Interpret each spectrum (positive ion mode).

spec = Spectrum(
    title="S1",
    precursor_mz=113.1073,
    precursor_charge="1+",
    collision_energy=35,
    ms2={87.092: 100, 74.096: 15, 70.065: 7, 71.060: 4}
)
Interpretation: Ion formula C6H13N2+; adduct and structure open. (p = 1.00). It comes off at 302 s.
Fragment ions: 70.065 = C4H8N+ loss of C2H5N | 71.060 = C3H7N2+ loss of C3H6 | 74.096 = C4H12N+ loss of C2HN | 87.092 = C4H11N2+ loss of C2H2

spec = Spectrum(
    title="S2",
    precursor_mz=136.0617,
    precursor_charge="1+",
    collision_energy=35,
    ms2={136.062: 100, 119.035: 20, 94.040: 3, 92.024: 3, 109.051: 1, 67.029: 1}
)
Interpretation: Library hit: Adenine; C5H5N5; [M+H]+; Nc1ncnc2[nH]cnc12. It comes off at 301 s.
Fragment ions: 67.029 = C3H3N2+ loss of C2H3N3 | 92.024 = C4H2N3+ loss of CH4N2 | 94.040 = C4H4N3+ loss of CH2N2 | 109.051 = C4H5N4+ loss of HCN | 119.035 = C5H3N4+ loss of NH3 | 136.062 = C5H6N5+ precursor

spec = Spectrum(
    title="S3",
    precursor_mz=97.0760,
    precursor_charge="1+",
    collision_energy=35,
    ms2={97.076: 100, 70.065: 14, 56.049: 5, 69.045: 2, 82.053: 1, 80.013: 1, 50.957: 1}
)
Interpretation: Ion formula C5H9N2+; adduct and structure open. (p = 1.00). It comes off at 298 s.
Fragment ions: 56.049 = C3H6N+ loss of C2H3N | 69.045 = C3H5N2+ loss of C2H4 | 70.065 = C4H8N+ loss of HCN | 97.076 = C5H9N2+ precursor

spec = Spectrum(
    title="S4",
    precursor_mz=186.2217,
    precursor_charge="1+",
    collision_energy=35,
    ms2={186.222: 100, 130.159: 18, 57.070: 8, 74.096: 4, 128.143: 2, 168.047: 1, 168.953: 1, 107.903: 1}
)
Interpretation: Ion formula C12H28N+; adduct and structure open. Class: Organonitrogen compounds. (p = 1.00). It comes off at 299 s.
Fragment ions: 57.070 = C4H9+ loss of C8H19N | 74.096 = C4H12N+ loss of C8H16 | 128.143 = C8H18N+ loss of C4H10 | 130.159 = C8H20N+ loss of C4H8 | 186.222 = C12H28N+ precursor

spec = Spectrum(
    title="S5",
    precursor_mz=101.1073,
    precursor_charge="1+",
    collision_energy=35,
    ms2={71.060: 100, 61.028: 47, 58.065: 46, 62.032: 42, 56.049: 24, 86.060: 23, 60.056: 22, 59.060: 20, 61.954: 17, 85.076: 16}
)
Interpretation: Ion C5H13N2+, likely [M+H]+ of C5H12N2; structure open. (p = 0.92). It comes off at 302 s.
Fragment ions: 56.049 = C3H6N+ loss of C2H7N | 58.065 = C3H8N+ loss of C2H5N | 59.060 = C2H7N2+ loss of C3H6 | 71.060 = C3H7N2+ loss of C2H6 | 85.076 = C4H9N2+ loss of CH4
Structure candidates for C5H12N2 [M+H]+, most likely first: N-Methylpiperazine, CN1CCNCC1, p=0.13 | not listed, p=0.87

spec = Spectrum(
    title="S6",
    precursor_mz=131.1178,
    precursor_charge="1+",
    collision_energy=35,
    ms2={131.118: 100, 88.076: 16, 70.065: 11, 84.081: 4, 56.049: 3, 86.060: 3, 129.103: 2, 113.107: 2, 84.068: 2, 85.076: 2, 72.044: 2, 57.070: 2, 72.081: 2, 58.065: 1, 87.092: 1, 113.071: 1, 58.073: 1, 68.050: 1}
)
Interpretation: C6H14N2O, [M+H]+: 1-Piperazineethanol or an isomer (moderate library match). OCCN1CCNCC1. It comes off at 302 s.
Fragment ions: 56.049 = C3H6N+ loss of C3H9NO | 58.065 = C3H8N+ loss of C3H7NO | 70.065 = C4H8N+ loss of C2H7NO | 84.081 = C5H10N+ loss of CH5NO | 88.076 = C4H10NO+ loss of C2H5N | 113.107 = C6H13N2+ loss of H2O | 131.118 = C6H15N2O+ precursor

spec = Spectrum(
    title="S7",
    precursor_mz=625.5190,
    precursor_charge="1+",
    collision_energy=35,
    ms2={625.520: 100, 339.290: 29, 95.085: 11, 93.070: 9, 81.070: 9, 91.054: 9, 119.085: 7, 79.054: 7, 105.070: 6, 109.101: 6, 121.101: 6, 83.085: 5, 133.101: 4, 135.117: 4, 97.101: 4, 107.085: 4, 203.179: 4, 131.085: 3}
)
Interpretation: Ion C41H69O4+, likely [M+H-H2O]+ of C41H70O5; structure open. (p = 0.94). It comes off at 299 s.
Fragment ions: 79.054 = C6H7+ | 81.070 = C6H9+ | 83.085 = C6H11+ | 91.054 = C7H7+ | 93.070 = C7H9+ | 95.085 = C7H11+ | 97.101 = C7H13+ | 105.070 = C8H9+ | 107.085 = C8H11+ | 109.101 = C8H13+ | 119.085 = C9H11+ | 121.101 = C9H13+ | 131.085 = C10H11+ | 133.101 = C10H13+ | 135.117 = C10H15+ | 203.179 = C15H23+ | 339.290 = C21H39O3+ | 625.520 = C41H69O4+ precursor

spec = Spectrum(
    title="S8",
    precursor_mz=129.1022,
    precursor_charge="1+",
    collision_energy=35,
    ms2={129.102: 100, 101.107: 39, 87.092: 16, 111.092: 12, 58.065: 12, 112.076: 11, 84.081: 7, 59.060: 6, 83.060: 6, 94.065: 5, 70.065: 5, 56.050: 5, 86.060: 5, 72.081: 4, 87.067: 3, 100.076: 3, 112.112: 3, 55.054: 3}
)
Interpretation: Ion C6H13N2O+, likely [M+H]+ of C6H12N2O; structure open. (p = 0.95). It comes off at 300 s.
Fragment ions: 55.054 = C4H7+ loss of C2H6N2O | 56.050 = C3H6N+ loss of C3H7NO | 58.065 = C3H8N+ loss of C3H5NO | 59.060 = C2H7N2+ loss of C4H6O | 70.065 = C4H8N+ loss of C2H5NO | 72.081 = C4H10N+ loss of C2H3NO | 83.060 = C4H7N2+ loss of C2H6O | 84.081 = C5H10N+ loss of CH3NO | 86.060 = C4H8NO+ loss of C2H5N | 87.092 = C4H11N2+ loss of C2H2O | 94.065 = C6H8N+ loss of H2O + NH3 | 100.076 = C5H10NO+ loss of CH3N | 101.107 = C5H13N2+ loss of CO | 111.092 = C6H11N2+ loss of H2O | 112.076 = C6H10NO+ loss of NH3 | 129.102 = C6H13N2O+ precursor
Structure candidates for C6H12N2O [M+H]+, most likely first: 4-methylpiperazine-1-carbaldehyde, CN1CCN(C=O)CC1, p=0.35 | 1-Acetylpiperazine, CC(=O)N1CCNCC1, p=0.04 | not listed, p=0.61

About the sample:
Species: Homo sapiens
Acquired on: Thermo Orbitrap Fusion Lumos Tribrid
Material: pre-infusion CD19 CAR-T cells
Method: HILIC positive mode
Clinical group: leukemia
This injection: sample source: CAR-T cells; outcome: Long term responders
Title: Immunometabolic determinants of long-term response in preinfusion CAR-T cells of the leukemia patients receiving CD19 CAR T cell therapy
